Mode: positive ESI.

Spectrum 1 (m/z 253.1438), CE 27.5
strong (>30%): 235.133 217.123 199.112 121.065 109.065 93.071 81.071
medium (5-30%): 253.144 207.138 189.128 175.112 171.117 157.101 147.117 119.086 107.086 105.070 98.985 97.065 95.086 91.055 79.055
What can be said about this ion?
Composition C14H21O4+; not identified further.
Assigned peaks: 79.055: C6H7+; 81.071: C6H9+; 91.055: C7H7+; 93.071: C7H9+; 95.086: C7H11+; 97.065: C6H9O+; 105.070: C8H9+; 107.086: C8H11+; 109.065: C7H9O+; 119.086: C9H11+; 121.065: C8H9O+; 147.117: C11H15+; 157.101: C12H13+ loss of C2H8O4; 171.117: C13H15+ loss of CH6O4; 175.112: C12H15O+ loss of C2H6O3; 189.128: C13H17O+ loss of CH2O2 + H2O; 199.112: C14H15O+ loss of 3 H2O; 207.138: C13H19O2+ loss of CH2O2; 217.123: C14H17O2+ loss of 2 H2O; 235.133: C14H19O3+ loss of H2O; 253.144: precursor

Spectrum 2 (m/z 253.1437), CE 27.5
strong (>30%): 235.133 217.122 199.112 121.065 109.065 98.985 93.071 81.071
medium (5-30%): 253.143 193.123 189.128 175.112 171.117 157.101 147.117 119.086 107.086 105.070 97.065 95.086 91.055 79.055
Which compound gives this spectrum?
Formula C14H20O4 ([M+H]+), rings plus double bonds: 5. No structure assigned.
Assigned peaks: 79.055: C6H7+; 81.071: C6H9+; 91.055: C7H7+; 93.071: C7H9+; 95.086: C7H11+; 97.065: C6H9O+; 105.070: C8H9+; 107.086: C8H11+; 109.065: C7H9O+; 119.086: C9H11+; 121.065: C8H9O+; 147.117: C11H15+; 157.101: C12H13+ loss of C2H8O4; 171.117: C13H15+ loss of CH6O4; 175.112: C12H15O+ loss of C2H6O3; 189.128: C13H17O+ loss of CH2O2 + H2O; 193.123: C12H17O2+ loss of C2H4O2; 199.112: C14H15O+ loss of 3 H2O; 217.122: C14H17O2+ loss of 2 H2O; 235.133: C14H19O3+ loss of H2O; 253.143: precursor

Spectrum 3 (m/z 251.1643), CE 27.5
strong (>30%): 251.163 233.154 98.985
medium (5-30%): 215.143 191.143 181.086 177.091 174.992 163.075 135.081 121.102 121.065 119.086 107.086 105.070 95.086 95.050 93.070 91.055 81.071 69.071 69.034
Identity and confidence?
Composition C15H23O3+; not identified further.
Assigned peaks: 69.034: C4H5O+; 69.071: C5H9+; 81.071: C6H9+; 91.055: C7H7+; 93.070: C7H9+; 95.050: C6H7O+; 95.086: C7H11+; 105.070: C8H9+; 107.086: C8H11+; 119.086: C9H11+; 121.065: C8H9O+; 121.102: C9H13+; 135.081: C9H11O+; 163.075: C10H11O2+ loss of C5H12O; 177.091: C11H13O2+ loss of C4H10O; 181.086: C10H13O3+ loss of C5H10; 191.143: C13H19O+ loss of C2H4O2; 215.143: C15H19O+ loss of 2 H2O; 233.154: C15H21O2+ loss of H2O; 251.163: precursor

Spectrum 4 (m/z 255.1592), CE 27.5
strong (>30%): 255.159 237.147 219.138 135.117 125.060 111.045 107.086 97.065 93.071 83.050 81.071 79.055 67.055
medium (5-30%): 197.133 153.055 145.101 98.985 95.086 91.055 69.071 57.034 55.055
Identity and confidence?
Composition C14H23O4+; not identified further.
Assigned peaks: 55.055: C4H7+; 57.034: C3H5O+; 67.055: C5H7+; 69.071: C5H9+; 79.055: C6H7+; 81.071: C6H9+; 83.050: C5H7O+; 91.055: C7H7+; 93.071: C7H9+; 95.086: C7H11+; 97.065: C6H9O+; 107.086: C8H11+; 111.045: C6H7O2+; 125.060: C7H9O2+; 135.117: C10H15+; 145.101: C11H13+; 153.055: C8H9O3+; 219.138: C14H19O2+ loss of 2 H2O; 255.159: precursor

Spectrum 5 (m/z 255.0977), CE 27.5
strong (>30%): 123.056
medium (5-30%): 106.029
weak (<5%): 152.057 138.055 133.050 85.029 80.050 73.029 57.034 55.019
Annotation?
Nicotinamide riboside, C11H15N2O5, [M]+, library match (level 2). SMILES NC(=O)c1ccc[n+](C2OC(CO)C(O)C2O)c1. Compound class: Organic oxygen compounds / Organooxygen compounds.
Assigned peaks: 55.019: C3H3O+; 57.034: C3H5O+; 73.029: C3H5O2+; 85.029: C4H5O2+; 106.029: C6H4NO+; 123.056: C6H7N2O+; 133.050: C5H9O4+ (*C1OC(CO)C(O)C1O)

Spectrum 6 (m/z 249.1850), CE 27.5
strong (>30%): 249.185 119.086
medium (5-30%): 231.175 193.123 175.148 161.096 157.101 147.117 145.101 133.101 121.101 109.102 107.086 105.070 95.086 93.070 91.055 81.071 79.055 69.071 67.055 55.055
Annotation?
Composition C16H25O2+; not identified further.
Assigned peaks: 55.055: C4H7+; 67.055: C5H7+; 69.071: C5H9+; 79.055: C6H7+; 81.071: C6H9+; 91.055: C7H7+; 93.070: C7H9+; 95.086: C7H11+; 105.070: C8H9+; 107.086: C8H11+; 109.102: C8H13+; 119.086: C9H11+; 121.101: C9H13+; 133.101: C10H13+; 145.101: C11H13+; 147.117: C11H15+; 161.096: C11H13O+ loss of C5H12O; 175.148: C13H19+ loss of C3H6O2; 193.123: C12H17O2+ loss of C4H8; 231.175: C16H23O+ loss of H2O; 249.185: precursor

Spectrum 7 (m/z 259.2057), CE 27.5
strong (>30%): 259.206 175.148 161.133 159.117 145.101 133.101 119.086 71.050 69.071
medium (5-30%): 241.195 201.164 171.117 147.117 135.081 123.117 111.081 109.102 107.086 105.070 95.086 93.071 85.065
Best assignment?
Composition C18H27O+; not identified further. Class: Prenol lipids.
Assigned peaks: 69.071: C5H9+; 71.050: C4H7O+; 85.065: C5H9O+; 93.071: C7H9+; 95.086: C7H11+; 105.070: C8H9+; 107.086: C8H11+; 109.102: C8H13+; 111.081: C7H11O+; 119.086: C9H11+; 123.117: C9H15+; 133.101: C10H13+; 135.081: C9H11O+; 145.101: C11H13+; 147.117: C11H15+; 159.117: C12H15+; 161.133: C12H17+ loss of C6H10O; 171.117: C13H15+ loss of C5H12O; 175.148: C13H19+ loss of C5H8O; 201.164: C15H21+ loss of C3H6O; 241.195: C18H25+ loss of H2O; 259.206: precursor

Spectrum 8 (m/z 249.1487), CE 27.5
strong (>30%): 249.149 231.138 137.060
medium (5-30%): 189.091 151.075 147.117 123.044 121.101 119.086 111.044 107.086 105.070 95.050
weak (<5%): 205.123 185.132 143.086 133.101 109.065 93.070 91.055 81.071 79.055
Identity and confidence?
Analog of 1,7,7-Trimethyl-1,2,3,3a,5a,6,7,8-Octahydrocyclopenta[c]pentalene-4-Carboxylic Acid (CC1CCC2C(C(=O)O)=CC3CC(C)(C)CC132); mass difference +13.9793, +O -H2. Likely C15H20O3, observed as [M+H]+. The link is tentative.
Assigned peaks: 79.055: C6H7+; 81.071: C6H9+; 91.055: C7H7+; 93.070: C7H9+; 95.050: C6H7O+; 105.070: C8H9+; 107.086: C8H11+; 109.065: C7H9O+; 111.044: C6H7O2+; 119.086: C9H11+; 121.101: C9H13+; 133.101: C10H13+; 137.060: C8H9O2+; 143.086: C11H11+; 147.117: C11H15+; 151.075: C9H11O2+ loss of C6H10O; 189.091: C12H13O2+ loss of C3H8O; 231.138: C15H19O2+ loss of H2O; 249.149: precursor

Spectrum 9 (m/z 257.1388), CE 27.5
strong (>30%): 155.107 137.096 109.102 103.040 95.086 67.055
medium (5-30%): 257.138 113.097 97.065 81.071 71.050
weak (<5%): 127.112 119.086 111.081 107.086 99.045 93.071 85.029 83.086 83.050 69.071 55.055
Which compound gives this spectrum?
Ion formula probably C13H21O5+.
Assigned peaks: 55.055: C4H7+; 67.055: C5H7+; 69.071: C5H9+; 71.050: C4H7O+; 81.071: C6H9+; 93.071: C7H9+; 95.086: C7H11+; 97.065: C6H9O+; 103.040: C4H7O3+; 109.102: C8H13+; 113.097: C7H13O+; 137.096: C9H13O+; 155.107: C9H15O2+; 257.138: precursor

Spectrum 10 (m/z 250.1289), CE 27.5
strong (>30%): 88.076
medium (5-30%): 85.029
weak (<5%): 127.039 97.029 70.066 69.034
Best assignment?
Likely formula C10H19NO6 ([M+H]+, ion C10H20NO6+).
Assigned peaks: 85.029: C4H5O2+; 88.076: C4H10NO+
Candidates for C10H19NO6 [M+H]+, with the chance of each: 2-(hydroxymethyl)-6-morpholin-4-yloxane-3,4,5-triol, OCC1OC(N2CCOCC2)C(O)C(O)C1O 0.09; N-[3,4,5-trihydroxy-6-(hydroxymethyl)oxan-2-yl]butanamide, CCCC(=O)NC1OC(CO)C(O)C(O)C1O 0.03; other 0.88

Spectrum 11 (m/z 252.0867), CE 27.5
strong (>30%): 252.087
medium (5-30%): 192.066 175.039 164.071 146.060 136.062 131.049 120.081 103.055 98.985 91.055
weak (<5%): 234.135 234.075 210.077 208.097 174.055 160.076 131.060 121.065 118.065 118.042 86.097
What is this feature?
Likely formula C12H13NO5 ([M+H]+, ion C12H14NO5+).
Assigned peaks: 91.055: C7H7+; 103.055: C8H7+; 118.042: C8H6O+•; 118.065: C8H8N+; 120.081: C8H10N+; 121.065: C8H9O+; 131.049: C9H7O+; 146.060: C9H8NO+; 160.076: C10H10NO+ loss of C2H4O4; 164.071: C9H10NO2+ loss of C3H4O3; 174.055: C10H8NO2+ loss of C2H6O3; 175.039: C10H7O3+ loss of C2H7NO2; 192.066: C10H10NO3+ loss of C2H4O2; 208.097: C11H14NO3+ loss of CO2; 210.077: C10H12NO4+ loss of C2H2O; 252.087: precursor
Candidates for C12H13NO5 [M+H]+, with the chance of each: 4-(2-acetamido-2-carboxyethyl)benzoic acid, CC(=O)NC(Cc1ccc(C(=O)O)cc1)C(=O)O 0.23; other 0.77

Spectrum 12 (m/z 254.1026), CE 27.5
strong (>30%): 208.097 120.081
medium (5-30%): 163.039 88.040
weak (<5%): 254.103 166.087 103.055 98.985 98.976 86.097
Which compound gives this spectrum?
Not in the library, but it fragments like N-lactoyl-phenylalanine (CC(O)C(=O)NC(Cc1ccccc1)C(=O)O) offset by +15.9949 = +O. Ion C12H16NO5+, neutral C12H15NO5. Suggests an extra oxygen (hydroxylated or oxidized form). The formula is firmer than the structure.
Assigned peaks: 103.055: C8H7+; 120.081: C8H10N+; 166.087: C9H12NO2+ loss of C3H4O3; 208.097: C11H14NO3+ loss of CH2O2; 254.103: precursor

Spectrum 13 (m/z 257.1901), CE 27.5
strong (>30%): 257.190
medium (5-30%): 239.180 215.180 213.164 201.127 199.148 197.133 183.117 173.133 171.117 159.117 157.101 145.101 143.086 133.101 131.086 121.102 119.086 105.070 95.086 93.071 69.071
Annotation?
Composition C18H25O+; not identified further. Class: Prenol lipids.
Assigned peaks: 69.071: C5H9+; 93.071: C7H9+; 95.086: C7H11+; 105.070: C8H9+; 119.086: C9H11+; 121.102: C9H13+; 131.086: C10H11+; 133.101: C10H13+; 143.086: C11H11+; 145.101: C11H13+; 157.101: C12H13+; 159.117: C12H15+ loss of C6H10O; 171.117: C13H15+ loss of C5H10O; 173.133: C13H17+ loss of C5H8O; 183.117: C14H15+ loss of C4H10O; 197.133: C15H17+ loss of C3H8O; 199.148: C15H19+ loss of C3H6O; 201.127: C14H17O+ loss of C4H8; 213.164: C16H21+ loss of C2H4O; 215.180: C16H23+ loss of C2H2O; 239.180: C18H23+ loss of H2O; 257.190: precursor

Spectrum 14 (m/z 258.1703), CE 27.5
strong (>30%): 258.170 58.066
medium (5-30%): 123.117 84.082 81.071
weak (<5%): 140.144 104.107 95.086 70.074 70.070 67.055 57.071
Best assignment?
Likely formula C13H23NO4 ([M+H]+, ion C13H24NO4+).
Assigned peaks: 58.066: C3H8N+; 67.055: C5H7+; 81.071: C6H9+; 84.082: C5H10N+; 123.117: C9H15+; 258.170: precursor
Candidates for C13H23NO4 [M+H]+, with the chance of each: 4-oxo-4-(2,2,6,6-tetramethylpiperidin-4-yl)oxybutanoic acid, CC1(C)CC(OC(=O)CCC(=O)O)CC(C)(C)N1 0.39; COC(=O)CC(=O)OC1CC(C)(C)NC(C)(C)C1 0.07; other 0.54

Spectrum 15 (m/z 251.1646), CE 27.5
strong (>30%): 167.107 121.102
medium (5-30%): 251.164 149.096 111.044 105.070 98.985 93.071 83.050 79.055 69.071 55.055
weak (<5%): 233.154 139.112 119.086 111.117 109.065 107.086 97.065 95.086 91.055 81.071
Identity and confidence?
Composition C15H23O3+; not identified further.
Assigned peaks: 55.055: C4H7+; 69.071: C5H9+; 79.055: C6H7+; 81.071: C6H9+; 83.050: C5H7O+; 93.071: C7H9+; 95.086: C7H11+; 105.070: C8H9+; 107.086: C8H11+; 111.044: C6H7O2+; 121.102: C9H13+; 149.096: C10H13O+; 167.107: C10H15O2+ loss of C5H8O; 251.164: precursor

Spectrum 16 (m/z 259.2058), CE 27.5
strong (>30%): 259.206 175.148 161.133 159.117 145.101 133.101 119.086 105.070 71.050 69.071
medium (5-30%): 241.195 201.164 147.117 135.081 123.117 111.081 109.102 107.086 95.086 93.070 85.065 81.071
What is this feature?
Composition C18H27O+; not identified further. Class: Prenol lipids.
Assigned peaks: 69.071: C5H9+; 71.050: C4H7O+; 81.071: C6H9+; 85.065: C5H9O+; 93.070: C7H9+; 95.086: C7H11+; 105.070: C8H9+; 107.086: C8H11+; 109.102: C8H13+; 111.081: C7H11O+; 119.086: C9H11+; 123.117: C9H15+; 133.101: C10H13+; 135.081: C9H11O+; 145.101: C11H13+; 147.117: C11H15+; 159.117: C12H15+; 161.133: C12H17+ loss of C6H10O; 175.148: C13H19+ loss of C5H8O; 201.164: C15H21+ loss of C3H6O; 241.195: C18H25+ loss of H2O; 259.206: precursor

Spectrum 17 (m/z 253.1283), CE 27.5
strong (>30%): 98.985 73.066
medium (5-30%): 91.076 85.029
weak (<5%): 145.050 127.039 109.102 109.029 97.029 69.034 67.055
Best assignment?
Likely formula C10H20O7 ([M+H]+, ion C10H21O7+).
Assigned peaks: 67.055: C5H7+; 69.034: C4H5O+; 73.066: C4H9O+; 85.029: C4H5O2+; 91.076: C4H11O2+

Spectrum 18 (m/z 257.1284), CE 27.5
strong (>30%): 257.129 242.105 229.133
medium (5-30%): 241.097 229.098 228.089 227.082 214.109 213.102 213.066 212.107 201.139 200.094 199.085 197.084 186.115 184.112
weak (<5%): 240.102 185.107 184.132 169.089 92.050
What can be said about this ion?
Composition C15H17N2O2+; not identified further.
Assigned peaks: 92.050: C6H6N+; 169.089: C12H11N+•; 184.112: C13H14N+ loss of C2H3NO2; 185.107: C12H13N2+ loss of C3H4O2; 186.115: C12H14N2+•; 197.084: C13H11NO+•; 200.094: C12H12N2O+•; 201.139: C13H17N2+ loss of C2O2; 212.107: C14H14NO+ loss of CH3NO; 213.066: C12H9N2O2+ loss of C3H8; 213.102: C13H13N2O+ loss of C2H4O; 227.082: C13H11N2O2+ loss of C2H6; 228.089: C13H12N2O2+•; 229.098: C13H13N2O2+ loss of C2H4; 229.133: C14H17N2O+ loss of CO; 240.102: C15H14NO2+ loss of NH3; 241.097: C14H13N2O2+ loss of CH4; 242.105: C14H14N2O2+•; 257.129: precursor

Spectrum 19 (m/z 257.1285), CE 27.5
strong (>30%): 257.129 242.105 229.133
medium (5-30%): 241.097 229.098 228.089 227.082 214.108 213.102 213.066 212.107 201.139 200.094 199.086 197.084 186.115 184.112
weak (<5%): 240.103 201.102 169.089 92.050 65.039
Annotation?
Composition C15H17N2O2+; not identified further.
Assigned peaks: 65.039: C5H5+; 92.050: C6H6N+; 169.089: C12H11N+•; 184.112: C13H14N+ loss of C2H3NO2; 186.115: C12H14N2+•; 197.084: C13H11NO+•; 200.094: C12H12N2O+•; 201.102: C12H13N2O+ loss of C3H4O; 201.139: C13H17N2+ loss of C2O2; 212.107: C14H14NO+ loss of CH3NO; 213.066: C12H9N2O2+ loss of C3H8; 213.102: C13H13N2O+ loss of C2H4O; 227.082: C13H11N2O2+ loss of C2H6; 229.098: C13H13N2O2+ loss of C2H4; 229.133: C14H17N2O+ loss of CO; 240.103: C15H14NO2+ loss of NH3; 241.097: C14H13N2O2+ loss of CH4; 242.105: C14H14N2O2+•; 257.129: precursor

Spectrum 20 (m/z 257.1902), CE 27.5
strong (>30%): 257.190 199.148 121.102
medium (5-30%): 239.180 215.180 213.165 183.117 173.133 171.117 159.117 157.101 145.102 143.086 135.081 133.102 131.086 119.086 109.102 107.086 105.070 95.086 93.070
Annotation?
Composition C18H25O+; not identified further. Class: Prenol lipids.
Assigned peaks: 93.070: C7H9+; 95.086: C7H11+; 105.070: C8H9+; 107.086: C8H11+; 109.102: C8H13+; 119.086: C9H11+; 121.102: C9H13+; 131.086: C10H11+; 133.102: C10H13+; 135.081: C9H11O+; 143.086: C11H11+; 145.102: C11H13+; 157.101: C12H13+; 159.117: C12H15+ loss of C6H10O; 171.117: C13H15+ loss of C5H10O; 173.133: C13H17+ loss of C5H8O; 183.117: C14H15+ loss of C4H10O; 199.148: C15H19+ loss of C3H6O; 213.165: C16H21+ loss of C2H4O; 215.180: C16H23+ loss of C2H2O; 239.180: C18H23+ loss of H2O; 257.190: precursor

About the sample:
Source given for the study: Begonia cucullata
Acquired on: Q Exactive
Data set: Reference metabolome of Begonia cucullata, several tissues, redundant spectra removed
